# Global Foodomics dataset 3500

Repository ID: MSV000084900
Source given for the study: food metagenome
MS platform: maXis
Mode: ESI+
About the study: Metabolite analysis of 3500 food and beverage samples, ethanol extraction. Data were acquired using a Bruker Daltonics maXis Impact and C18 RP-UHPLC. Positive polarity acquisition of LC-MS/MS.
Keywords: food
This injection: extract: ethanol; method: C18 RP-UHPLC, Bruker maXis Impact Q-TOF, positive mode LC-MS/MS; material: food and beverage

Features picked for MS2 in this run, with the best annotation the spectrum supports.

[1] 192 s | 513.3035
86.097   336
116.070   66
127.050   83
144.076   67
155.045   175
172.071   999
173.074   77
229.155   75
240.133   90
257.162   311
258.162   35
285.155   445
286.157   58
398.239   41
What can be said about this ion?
Ion C23H41N6O7+, likely [M+H]+ of C23H40N6O7; structure open. Class: Polypeptides. Confidence 0.99.
Assigned peaks: 86.097 = C5H12N+ | 116.070 = C5H10NO2+ | 127.050 = C5H7N2O2+ | 144.076 = C5H10N3O2+ | 155.045 = C6H7N2O3+ | 172.071 = C6H10N3O3+ | 229.155 = C11H21N2O3+ | 240.133 = C11H18N3O3+ | 285.155 = C12H21N4O4+ | 398.239 = C18H32N5O5+ (loss of C5H9NO2)

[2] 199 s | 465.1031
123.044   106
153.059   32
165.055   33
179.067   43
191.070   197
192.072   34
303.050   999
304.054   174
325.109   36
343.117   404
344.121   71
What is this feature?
The ion is C21H21O12+. Class: Flavonoids. Confidence 1.00.
Assigned peaks: 123.044 = C7H7O2+ | 191.070 = C11H11O3+ | 303.050 = C15H11O7+ (loss of C6H10O5) | 343.117 = C19H19O6+ (loss of C2H2O6)

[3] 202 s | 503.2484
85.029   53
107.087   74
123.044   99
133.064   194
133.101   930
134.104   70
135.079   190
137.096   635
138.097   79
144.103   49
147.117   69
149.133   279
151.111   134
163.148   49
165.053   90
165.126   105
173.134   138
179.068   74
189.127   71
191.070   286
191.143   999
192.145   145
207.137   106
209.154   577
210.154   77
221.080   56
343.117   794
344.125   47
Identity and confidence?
Ion C24H39O11+, likely [M+H]+ of C24H38O11; structure open. Class: Fatty Acyls. Confidence 0.96.
Assigned peaks: 85.029 = C4H5O2+ | 123.044 = C7H7O2+ | 133.064 = C9H9O+ | 133.101 = C10H13+ | 135.079 = C9H11O+ | 137.096 = C9H13O+ | 147.117 = C11H15+ | 149.133 = C11H17+ | 151.111 = C10H15O+ | 163.148 = C12H19+ | 189.127 = C13H17O+ | 191.070 = C11H11O3+ | 191.143 = C13H19O+ | 209.154 = C13H21O2+ | 221.080 = C12H13O4+

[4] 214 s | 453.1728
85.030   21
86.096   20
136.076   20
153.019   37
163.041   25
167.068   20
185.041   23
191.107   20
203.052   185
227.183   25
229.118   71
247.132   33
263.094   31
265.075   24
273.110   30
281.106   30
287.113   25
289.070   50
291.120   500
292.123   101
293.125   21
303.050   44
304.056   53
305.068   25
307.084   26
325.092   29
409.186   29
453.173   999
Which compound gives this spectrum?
Ion C20H30NaO10+, likely [M+Na]+ of C20H30O10; structure open. Confidence 0.97.
Assigned peaks: 191.107 = C12H15O2+ | 203.052 = C6H12NaO6+ | 247.132 = C15H19O3+ | 273.110 = C14H18NaO4+ (loss of C6H12O6) | 287.113 = C13H19O7+ (loss of C7H11NaO3) | 291.120 = C14H20NaO5+ (loss of C6H10O5) | 325.092 = C15H17O8+ (loss of C5H13NaO2) | 453.173 = C20H30NaO10+ precursor

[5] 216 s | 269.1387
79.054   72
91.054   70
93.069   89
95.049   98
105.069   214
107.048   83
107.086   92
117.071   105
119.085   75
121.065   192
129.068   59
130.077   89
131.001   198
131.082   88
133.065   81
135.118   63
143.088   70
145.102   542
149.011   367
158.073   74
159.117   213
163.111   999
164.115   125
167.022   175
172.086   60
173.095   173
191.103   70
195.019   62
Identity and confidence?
Ion C14H21O5+, likely [M+H]+ of C14H20O5; structure open. Confidence 0.95.
Assigned peaks: 79.054 = C6H7+ (loss of C8H14O5) | 91.054 = C7H7+ (loss of C7H14O5) | 93.069 = C7H9+ (loss of C7H12O5) | 95.049 = C6H7O+ (loss of C8H14O4) | 105.069 = C8H9+ (loss of C6H12O5) | 107.086 = C8H11+ (loss of C6H10O5) | 119.085 = C9H11+ (loss of C5H10O5) | 121.065 = C8H9O+ (loss of C6H12O4) | 133.065 = C9H9O+ (loss of C5H12O4) | 145.102 = C11H13+ (loss of C3H8O5) | 159.117 = C12H15+ (loss of C2H6O5) | 163.111 = C11H15O+ (loss of C3H6O4) | 173.095 = C12H13O+ (loss of C2H8O4)

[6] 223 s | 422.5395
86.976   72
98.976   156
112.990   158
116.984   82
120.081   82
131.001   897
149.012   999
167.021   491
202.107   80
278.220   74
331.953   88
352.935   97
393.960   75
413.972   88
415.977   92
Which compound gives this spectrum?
Unassigned.

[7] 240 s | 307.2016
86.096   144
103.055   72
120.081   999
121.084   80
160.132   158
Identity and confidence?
Ion C17H27N2O3+, likely [M+H]+ of C17H26N2O3; structure open. Class: Carboxylic acids and derivatives. Confidence 1.00.
Chance of each structure for C17H26N2O3 [M+H]+: CCOC(=O)C(CC(C)C)NC(=O)C(N)Cc1ccccc1 (in silico) (0.20) | other (0.80)
Assigned peaks: 86.096 = C5H12N+ | 103.055 = C8H7+ | 120.081 = C8H10N+ (loss of C9H17NO3) | 160.132 = C8H18NO2+ (loss of C9H9NO)

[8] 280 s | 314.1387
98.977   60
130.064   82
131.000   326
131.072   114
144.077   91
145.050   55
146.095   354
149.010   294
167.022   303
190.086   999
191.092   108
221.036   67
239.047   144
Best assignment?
Ion C18H20NO4+, likely [M+H]+ of C18H19NO4; structure open. Confidence 0.98.
Assigned peaks: 131.072 = C9H9N+• | 146.095 = C10H12N+ (loss of C8H8O4) | 167.022 = C7H5NO4+• | 190.086 = C11H12NO2+ (loss of C7H8O2)

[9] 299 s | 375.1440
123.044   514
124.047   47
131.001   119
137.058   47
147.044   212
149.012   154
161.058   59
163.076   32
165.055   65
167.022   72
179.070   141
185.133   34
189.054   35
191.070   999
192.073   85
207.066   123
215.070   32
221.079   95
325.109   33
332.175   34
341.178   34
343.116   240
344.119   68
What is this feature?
Ion C20H23O7+, likely [M+H]+ of C20H22O7; structure open. Confidence 0.91.
Assigned peaks: 123.044 = C7H7O2+ | 147.044 = C9H7O2+ | 165.055 = C9H9O3+ | 179.070 = C10H11O3+ (loss of C10H12O4) | 191.070 = C11H11O3+ (loss of C9H12O4) | 343.116 = C19H19O6+ (loss of CH4O)
